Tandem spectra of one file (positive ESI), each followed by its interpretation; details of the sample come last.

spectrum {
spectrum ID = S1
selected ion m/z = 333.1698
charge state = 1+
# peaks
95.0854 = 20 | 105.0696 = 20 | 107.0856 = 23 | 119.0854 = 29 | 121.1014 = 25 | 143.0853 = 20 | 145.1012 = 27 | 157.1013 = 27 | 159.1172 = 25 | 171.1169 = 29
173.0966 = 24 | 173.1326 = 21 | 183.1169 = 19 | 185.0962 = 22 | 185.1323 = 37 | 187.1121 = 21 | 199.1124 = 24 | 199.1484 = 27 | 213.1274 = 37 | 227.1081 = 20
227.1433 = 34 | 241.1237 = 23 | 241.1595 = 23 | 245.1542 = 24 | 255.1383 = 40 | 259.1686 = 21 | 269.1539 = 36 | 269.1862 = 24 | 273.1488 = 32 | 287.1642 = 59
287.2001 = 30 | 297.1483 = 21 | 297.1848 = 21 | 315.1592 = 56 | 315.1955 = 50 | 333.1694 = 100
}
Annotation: Fragments: 315.1592 C19H23O4+, 287.1642 C18H23O3+, 255.1383 C17H19O2+, 185.1323 C14H17+. Composition C19H25O5+; not identified further. tR 8.3 min.

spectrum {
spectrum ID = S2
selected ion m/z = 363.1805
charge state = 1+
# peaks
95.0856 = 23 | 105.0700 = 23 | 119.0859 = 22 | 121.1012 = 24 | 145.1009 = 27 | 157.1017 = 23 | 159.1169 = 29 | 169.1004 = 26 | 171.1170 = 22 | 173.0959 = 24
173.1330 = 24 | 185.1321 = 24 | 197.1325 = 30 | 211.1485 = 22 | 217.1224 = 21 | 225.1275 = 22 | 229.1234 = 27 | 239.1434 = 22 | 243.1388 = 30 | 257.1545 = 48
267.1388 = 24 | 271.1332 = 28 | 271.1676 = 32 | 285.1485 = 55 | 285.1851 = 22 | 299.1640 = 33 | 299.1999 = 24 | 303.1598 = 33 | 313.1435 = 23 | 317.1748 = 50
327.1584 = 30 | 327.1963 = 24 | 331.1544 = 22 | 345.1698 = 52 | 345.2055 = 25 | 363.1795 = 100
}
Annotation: Peaks explained: 345.1698 C20H25O5+, 317.1748 C19H25O4+, 285.1485 C18H21O3+, 257.1545 C17H21O2+. Likely formula C20H26O6 ([M+H]+, ion C20H27O6+). tR 8.4 min.

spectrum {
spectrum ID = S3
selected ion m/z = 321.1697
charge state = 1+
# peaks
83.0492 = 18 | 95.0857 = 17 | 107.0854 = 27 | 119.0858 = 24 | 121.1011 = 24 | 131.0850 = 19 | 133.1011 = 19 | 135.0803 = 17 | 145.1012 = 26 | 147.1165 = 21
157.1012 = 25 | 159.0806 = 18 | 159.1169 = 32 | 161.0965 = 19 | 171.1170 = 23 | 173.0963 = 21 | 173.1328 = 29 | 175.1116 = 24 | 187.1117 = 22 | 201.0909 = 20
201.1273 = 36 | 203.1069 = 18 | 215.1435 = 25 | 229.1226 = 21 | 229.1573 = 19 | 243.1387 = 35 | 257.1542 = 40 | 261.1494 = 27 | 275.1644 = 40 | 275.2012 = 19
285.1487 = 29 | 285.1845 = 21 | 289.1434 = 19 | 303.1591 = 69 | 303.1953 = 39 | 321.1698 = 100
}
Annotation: Fragment formulas: 303.1591 C18H23O4+, 275.1644 C17H23O3+, 257.1542 C17H21O2+, 243.1387 C16H19O2+, 201.1273 C14H17O+, 159.1169 C12H15+. Likely formula C18H24O5 ([M+H]+, ion C18H25O5+). tR 8.3 min.

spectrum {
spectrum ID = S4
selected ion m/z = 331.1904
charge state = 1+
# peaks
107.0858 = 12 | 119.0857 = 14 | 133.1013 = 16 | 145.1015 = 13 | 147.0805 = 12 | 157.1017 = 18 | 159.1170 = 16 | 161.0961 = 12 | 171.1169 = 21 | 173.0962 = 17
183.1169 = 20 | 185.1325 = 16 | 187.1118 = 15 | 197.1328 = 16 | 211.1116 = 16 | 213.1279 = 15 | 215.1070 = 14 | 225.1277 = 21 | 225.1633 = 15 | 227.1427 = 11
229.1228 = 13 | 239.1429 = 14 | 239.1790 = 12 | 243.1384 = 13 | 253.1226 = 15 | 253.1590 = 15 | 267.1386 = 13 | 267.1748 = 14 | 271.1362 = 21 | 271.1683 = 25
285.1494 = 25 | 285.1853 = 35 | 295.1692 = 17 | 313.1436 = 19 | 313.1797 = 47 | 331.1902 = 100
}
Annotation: Main product ions: 313.1797 C20H25O3+, 285.1853 C19H25O2+, 285.1494 C18H21O3+, 171.1169 C13H15+. Composition C20H27O4+; not identified further. tR 8.5 min.

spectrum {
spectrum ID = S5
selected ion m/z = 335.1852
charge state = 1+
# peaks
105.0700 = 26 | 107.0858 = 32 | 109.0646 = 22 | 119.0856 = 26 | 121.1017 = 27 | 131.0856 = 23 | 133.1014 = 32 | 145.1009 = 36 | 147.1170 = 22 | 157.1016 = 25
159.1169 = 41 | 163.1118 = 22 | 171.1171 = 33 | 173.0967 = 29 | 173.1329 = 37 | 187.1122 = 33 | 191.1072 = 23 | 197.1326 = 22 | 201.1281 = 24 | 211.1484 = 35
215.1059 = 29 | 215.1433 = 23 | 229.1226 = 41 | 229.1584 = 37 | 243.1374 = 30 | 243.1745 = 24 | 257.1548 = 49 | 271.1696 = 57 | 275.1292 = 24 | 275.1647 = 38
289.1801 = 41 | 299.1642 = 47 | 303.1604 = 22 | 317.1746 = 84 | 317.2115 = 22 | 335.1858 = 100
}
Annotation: Peaks explained: 317.1746 C19H25O4+, 299.1642 C19H23O3+, 289.1801 C18H25O3+, 271.1696 C18H23O2+, 229.1226 C15H17O2+, 159.1169 C12H15+. Composition C19H27O5+; not identified further. tR 8.5 min.

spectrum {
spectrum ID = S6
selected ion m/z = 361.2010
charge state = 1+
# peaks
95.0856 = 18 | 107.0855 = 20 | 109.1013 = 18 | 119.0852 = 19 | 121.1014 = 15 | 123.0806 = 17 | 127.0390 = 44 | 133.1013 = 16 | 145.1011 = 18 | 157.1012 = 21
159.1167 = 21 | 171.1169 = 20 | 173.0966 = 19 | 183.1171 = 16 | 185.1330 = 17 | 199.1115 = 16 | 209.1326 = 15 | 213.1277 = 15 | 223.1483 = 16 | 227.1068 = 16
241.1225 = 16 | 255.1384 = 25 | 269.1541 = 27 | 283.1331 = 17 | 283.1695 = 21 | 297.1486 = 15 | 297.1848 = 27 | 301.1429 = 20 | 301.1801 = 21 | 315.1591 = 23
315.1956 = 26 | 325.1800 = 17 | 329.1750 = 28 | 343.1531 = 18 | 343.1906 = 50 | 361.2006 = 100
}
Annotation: Fragments: 343.1906 C21H27O4+, 127.0390 C6H7O3+. Composition C21H29O5+; not identified further. tR 8.5 min.

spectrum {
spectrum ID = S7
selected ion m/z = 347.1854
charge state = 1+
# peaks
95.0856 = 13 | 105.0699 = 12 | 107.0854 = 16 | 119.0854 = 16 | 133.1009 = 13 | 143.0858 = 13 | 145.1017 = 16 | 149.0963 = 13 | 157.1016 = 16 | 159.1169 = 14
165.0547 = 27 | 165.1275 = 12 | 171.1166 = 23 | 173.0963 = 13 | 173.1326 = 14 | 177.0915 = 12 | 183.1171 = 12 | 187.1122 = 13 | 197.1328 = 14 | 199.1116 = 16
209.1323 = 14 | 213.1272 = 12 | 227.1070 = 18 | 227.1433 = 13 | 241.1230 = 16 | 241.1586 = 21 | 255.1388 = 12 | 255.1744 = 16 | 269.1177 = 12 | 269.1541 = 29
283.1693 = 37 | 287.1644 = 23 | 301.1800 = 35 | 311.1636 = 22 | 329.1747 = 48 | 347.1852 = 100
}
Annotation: Main product ions: 329.1747 C20H25O4+, 301.1800 C19H25O3+, 287.1644 C18H23O3+, 283.1693 C19H23O2+, 269.1541 C18H21O2+, 165.0547 C9H9O3+. Composition C20H27O5+; not identified further. tR 8.4 min.

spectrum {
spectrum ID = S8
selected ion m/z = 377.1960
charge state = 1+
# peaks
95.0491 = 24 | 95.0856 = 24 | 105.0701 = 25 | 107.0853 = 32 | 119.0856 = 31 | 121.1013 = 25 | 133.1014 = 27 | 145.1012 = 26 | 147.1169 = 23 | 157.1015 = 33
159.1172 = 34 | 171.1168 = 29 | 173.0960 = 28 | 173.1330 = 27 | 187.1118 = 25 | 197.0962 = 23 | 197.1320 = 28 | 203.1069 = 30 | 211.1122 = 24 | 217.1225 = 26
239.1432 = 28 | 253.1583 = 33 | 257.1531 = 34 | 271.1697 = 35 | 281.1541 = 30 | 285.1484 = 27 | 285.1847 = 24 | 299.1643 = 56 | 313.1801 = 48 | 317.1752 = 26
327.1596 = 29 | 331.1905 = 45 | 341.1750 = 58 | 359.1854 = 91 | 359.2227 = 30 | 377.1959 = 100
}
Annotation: Main product ions: 359.1854 C21H27O5+, 341.1750 C21H25O4+, 331.1905 C20H27O4+, 313.1801 C20H25O3+, 299.1643 C19H23O3+, 271.1697 C18H23O2+. Likely formula C21H28O6 ([M+H]+, ion C21H29O6+). tR 8.4 min.

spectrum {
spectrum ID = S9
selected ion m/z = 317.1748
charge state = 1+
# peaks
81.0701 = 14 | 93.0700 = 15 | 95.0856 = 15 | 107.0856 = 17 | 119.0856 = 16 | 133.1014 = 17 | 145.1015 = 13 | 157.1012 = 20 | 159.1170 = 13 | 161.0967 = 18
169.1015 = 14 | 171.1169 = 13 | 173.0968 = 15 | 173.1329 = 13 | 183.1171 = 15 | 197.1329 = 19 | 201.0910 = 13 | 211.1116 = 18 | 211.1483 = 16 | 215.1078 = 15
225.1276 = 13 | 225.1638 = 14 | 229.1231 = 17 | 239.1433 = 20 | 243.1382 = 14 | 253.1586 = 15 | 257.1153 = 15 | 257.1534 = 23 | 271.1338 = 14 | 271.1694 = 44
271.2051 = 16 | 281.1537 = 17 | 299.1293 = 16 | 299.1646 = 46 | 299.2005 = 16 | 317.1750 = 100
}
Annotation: Assigned ions: 299.1646 C19H23O3+, 271.1694 C18H23O2+. Composition C19H25O4+; not identified further. tR 8.4 min.

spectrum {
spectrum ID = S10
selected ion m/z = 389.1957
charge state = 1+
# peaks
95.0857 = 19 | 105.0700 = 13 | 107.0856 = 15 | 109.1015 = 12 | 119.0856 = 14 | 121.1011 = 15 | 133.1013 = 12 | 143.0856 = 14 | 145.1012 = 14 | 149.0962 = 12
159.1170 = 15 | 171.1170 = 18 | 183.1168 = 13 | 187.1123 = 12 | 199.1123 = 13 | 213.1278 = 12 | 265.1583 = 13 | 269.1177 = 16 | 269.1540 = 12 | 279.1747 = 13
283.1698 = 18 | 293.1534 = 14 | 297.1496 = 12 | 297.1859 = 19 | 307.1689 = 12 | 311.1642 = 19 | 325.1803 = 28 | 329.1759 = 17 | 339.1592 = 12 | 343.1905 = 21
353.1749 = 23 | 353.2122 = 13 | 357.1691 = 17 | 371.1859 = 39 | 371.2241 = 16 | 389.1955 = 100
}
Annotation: Assigned ions: 371.1859 C22H27O5+, 353.1749 C22H25O4+, 325.1803 C21H25O3+. Composition C22H29O6+; not identified further. tR 8.3 min.

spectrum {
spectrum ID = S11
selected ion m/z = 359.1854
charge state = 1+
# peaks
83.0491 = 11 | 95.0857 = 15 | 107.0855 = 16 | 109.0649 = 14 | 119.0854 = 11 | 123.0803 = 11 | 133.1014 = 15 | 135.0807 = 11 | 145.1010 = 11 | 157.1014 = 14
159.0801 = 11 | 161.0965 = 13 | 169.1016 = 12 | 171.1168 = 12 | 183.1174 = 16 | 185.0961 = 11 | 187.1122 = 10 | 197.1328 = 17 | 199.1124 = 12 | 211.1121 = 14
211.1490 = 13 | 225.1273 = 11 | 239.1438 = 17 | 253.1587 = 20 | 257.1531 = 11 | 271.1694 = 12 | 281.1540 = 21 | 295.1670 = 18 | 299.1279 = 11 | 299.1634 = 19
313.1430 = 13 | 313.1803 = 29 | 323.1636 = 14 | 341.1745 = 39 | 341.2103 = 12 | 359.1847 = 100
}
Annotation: Peaks explained: 341.1745 C21H25O4+, 313.1803 C20H25O3+. Composition C21H27O5+; not identified further. tR 8.4 min.

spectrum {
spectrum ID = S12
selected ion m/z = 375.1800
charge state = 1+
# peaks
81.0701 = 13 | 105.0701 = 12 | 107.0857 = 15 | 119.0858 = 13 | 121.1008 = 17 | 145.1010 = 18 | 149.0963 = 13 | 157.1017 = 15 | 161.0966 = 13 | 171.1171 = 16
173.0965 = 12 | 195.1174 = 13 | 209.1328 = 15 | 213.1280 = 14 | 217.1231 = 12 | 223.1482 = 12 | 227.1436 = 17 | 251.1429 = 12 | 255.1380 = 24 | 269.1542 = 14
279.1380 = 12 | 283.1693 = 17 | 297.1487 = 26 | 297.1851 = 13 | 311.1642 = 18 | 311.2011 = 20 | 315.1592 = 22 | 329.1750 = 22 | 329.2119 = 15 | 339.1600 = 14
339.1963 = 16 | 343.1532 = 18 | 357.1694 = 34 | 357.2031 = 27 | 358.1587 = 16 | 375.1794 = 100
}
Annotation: Main product ions: 357.1694 C21H25O5+, 343.1532 C20H23O5+, 329.1750 C20H25O4+, 315.1592 C19H23O4+, 297.1487 C19H21O3+, 255.1380 C17H19O2+. Composition C21H27O6+; not identified further. tR 8.3 min.

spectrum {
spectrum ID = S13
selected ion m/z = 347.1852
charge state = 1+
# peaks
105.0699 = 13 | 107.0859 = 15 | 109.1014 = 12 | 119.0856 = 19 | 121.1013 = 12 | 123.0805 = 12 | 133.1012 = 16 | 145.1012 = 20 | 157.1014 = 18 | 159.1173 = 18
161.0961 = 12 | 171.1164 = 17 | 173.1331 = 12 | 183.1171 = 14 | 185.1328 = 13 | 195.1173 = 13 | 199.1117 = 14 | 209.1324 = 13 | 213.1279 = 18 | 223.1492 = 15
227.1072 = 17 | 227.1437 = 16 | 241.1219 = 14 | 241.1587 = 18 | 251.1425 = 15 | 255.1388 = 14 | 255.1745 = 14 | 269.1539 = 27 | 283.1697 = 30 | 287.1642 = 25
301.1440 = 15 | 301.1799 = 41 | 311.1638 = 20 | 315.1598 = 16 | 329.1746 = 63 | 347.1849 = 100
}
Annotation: Composition C20H27O5+; not identified further. tR 8.5 min.

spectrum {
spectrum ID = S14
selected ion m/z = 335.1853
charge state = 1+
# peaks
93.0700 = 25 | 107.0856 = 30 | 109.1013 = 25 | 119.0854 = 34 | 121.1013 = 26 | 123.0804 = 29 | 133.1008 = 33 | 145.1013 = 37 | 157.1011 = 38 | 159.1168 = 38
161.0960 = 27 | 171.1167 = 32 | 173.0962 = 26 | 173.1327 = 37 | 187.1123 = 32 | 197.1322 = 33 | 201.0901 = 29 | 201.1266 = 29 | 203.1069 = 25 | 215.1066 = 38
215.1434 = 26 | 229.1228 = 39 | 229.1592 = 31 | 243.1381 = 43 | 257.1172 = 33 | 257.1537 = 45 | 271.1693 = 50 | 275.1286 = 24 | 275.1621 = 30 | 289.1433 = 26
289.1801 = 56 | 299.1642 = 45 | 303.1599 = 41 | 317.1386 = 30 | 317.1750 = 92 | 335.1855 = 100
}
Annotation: Main product ions: 317.1750 C19H25O4+, 289.1801 C18H25O3+, 271.1693 C18H23O2+. Composition C19H27O5+; not identified further. tR 8.4 min.

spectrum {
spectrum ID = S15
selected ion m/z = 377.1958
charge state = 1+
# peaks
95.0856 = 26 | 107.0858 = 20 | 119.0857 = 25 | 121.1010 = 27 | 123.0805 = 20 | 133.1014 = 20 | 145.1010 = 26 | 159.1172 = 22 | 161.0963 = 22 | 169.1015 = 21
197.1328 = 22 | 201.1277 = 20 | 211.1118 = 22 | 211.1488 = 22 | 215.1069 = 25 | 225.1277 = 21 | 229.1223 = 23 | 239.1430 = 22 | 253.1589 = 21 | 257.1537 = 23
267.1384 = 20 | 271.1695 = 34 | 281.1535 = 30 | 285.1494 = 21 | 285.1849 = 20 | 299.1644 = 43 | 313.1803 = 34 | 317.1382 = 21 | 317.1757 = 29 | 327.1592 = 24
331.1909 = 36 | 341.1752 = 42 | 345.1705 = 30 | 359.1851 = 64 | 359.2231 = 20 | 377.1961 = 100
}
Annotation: Fragment formulas: 359.1851 C21H27O5+, 341.1752 C21H25O4+, 331.1909 C20H27O4+, 313.1803 C20H25O3+, 299.1644 C19H23O3+, 271.1695 C18H23O2+. Likely formula C21H28O6 ([M+H]+, ion C21H29O6+). tR 8.5 min.

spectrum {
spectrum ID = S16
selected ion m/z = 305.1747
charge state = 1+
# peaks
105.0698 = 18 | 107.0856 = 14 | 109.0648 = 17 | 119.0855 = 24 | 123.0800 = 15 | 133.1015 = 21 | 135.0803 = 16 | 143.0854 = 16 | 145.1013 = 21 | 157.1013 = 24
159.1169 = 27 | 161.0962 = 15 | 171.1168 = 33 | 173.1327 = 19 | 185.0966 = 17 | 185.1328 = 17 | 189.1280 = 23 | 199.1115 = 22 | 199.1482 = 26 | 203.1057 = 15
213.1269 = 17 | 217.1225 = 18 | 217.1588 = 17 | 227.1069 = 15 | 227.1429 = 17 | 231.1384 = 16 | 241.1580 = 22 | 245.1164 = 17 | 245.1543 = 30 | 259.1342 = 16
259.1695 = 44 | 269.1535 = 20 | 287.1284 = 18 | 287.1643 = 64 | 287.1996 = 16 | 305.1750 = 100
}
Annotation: Main product ions: 287.1643 C18H23O3+, 259.1695 C17H23O2+, 171.1168 C13H15+. Composition C18H25O4+; not identified further. tR 8.4 min.

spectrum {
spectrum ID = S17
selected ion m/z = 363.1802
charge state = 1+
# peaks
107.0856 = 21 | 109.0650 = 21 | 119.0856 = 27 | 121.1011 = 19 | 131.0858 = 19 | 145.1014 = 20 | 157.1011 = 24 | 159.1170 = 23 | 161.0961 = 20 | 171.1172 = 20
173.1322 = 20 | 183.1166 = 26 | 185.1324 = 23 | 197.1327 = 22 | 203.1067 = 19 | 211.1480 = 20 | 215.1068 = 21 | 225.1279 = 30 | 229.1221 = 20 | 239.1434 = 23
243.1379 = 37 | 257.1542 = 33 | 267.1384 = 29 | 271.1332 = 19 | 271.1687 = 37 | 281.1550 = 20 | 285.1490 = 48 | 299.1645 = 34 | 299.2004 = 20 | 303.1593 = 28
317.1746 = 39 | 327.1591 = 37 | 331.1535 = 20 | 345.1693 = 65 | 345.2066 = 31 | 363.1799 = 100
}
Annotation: Peaks explained: 345.1693 C20H25O5+, 317.1746 C19H25O4+, 285.1490 C18H21O3+, 243.1379 C16H19O2+. Likely formula C20H26O6 ([M+H]+, ion C20H27O6+). tR 8.5 min.

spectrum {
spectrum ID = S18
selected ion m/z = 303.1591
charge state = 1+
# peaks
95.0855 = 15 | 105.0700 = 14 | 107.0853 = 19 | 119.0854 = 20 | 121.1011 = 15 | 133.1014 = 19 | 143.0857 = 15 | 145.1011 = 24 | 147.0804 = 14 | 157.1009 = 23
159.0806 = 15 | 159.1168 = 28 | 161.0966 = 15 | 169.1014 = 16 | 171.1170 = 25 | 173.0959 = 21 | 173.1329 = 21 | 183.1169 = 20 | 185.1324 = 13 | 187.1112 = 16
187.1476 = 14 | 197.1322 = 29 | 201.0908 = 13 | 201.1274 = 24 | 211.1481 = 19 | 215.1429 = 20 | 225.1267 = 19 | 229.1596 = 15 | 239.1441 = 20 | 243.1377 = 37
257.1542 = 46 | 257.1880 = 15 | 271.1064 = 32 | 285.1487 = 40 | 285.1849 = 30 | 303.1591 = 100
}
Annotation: Assigned ions: 285.1487 C18H21O3+, 257.1542 C17H21O2+. Composition C18H23O4+; not identified further. tR 8.3 min.

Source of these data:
Source given for the study: environmental samples
Acquired on: Q Exactive
Extract: solid phase extraction (PPL), methanol
Material: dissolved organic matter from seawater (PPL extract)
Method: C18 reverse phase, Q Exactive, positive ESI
Dataset: Lab ETNP 2017 and 2018
